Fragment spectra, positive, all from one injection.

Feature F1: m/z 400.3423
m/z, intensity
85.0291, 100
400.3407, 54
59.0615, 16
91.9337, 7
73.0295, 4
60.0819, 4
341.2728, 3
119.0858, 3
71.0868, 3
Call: Fragments are those of a acylcarnitine. Mass fits CAR 16:0, C23H45NO4, as [M+H]+. Elutes at 4.4 min.
Fragment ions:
  m/z 73.0295 C3H5O2+
  m/z 85.0291 C4H5O2+
  m/z 400.3407 precursor

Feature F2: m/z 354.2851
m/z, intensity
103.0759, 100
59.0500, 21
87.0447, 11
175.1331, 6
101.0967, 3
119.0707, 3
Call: C17H40NO6+; most likely C17H36O6 as [M+NH4]+. No structure assigned. Class: Organooxygen compounds. Estimated probability 0.95. Elutes at 4.4 min.
Fragment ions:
  m/z 59.0500 C3H7O+
  m/z 87.0447 C4H7O2+
  m/z 103.0759 C5H11O2+
  m/z 175.1331 C9H19O3+
Chance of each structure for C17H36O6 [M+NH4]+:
  CCCCOCCOCCOCOCCOCCOCCCC: 0.42
  not listed: 0.58

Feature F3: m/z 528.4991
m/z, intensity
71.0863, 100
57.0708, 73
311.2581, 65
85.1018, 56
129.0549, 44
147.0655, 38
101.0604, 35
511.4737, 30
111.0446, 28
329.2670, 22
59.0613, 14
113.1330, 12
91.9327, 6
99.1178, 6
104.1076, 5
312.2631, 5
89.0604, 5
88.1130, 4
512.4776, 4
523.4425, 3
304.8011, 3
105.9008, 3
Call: C32H66NO4+; most likely C32H62O4 as [M+NH4]+. No structure assigned. Class: Fatty Acyls. Estimated probability 0.99. Elutes at 4.5 min.
Fragment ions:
  m/z 57.0708 C4H9+
  m/z 71.0863 C5H11+
  m/z 85.1018 C6H13+
  m/z 99.1178 C7H15+
  m/z 101.0604 C5H9O2+
  m/z 111.0446 C6H7O2+
  m/z 113.1330 C8H17+
  m/z 129.0549 C6H9O3+
  m/z 147.0655 C6H11O4+
  m/z 511.4737 C32H63O4+
Chance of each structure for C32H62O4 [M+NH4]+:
  bis(11-methyldodecyl) hexanedioate, CC(C)CCCCCCCCCCOC(=O)CCCCC(=O)OCCCCCCCCCCC(C)C: 0.23
  ditridecyl hexanedioate, CCCCCCCCCCCCCOC(=O)CCCCC(=O)OCCCCCCCCCCCCC: 0.06
  bis(3-butylnonyl) hexanedioate, CCCCCCC(CCCC)CCOC(=O)CCCCC(=O)OCCC(CCCC)CCCCCC: 0.05
  not listed: 0.66

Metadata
Sample origin: Homo sapiens
Instrument: Q-Exactive
Preparation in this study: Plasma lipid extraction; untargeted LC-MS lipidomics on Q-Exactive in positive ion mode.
Clinical group: early-stage lung cancer
Method: positive mode LC-MS, Q-Exactive
Material: plasma
Study: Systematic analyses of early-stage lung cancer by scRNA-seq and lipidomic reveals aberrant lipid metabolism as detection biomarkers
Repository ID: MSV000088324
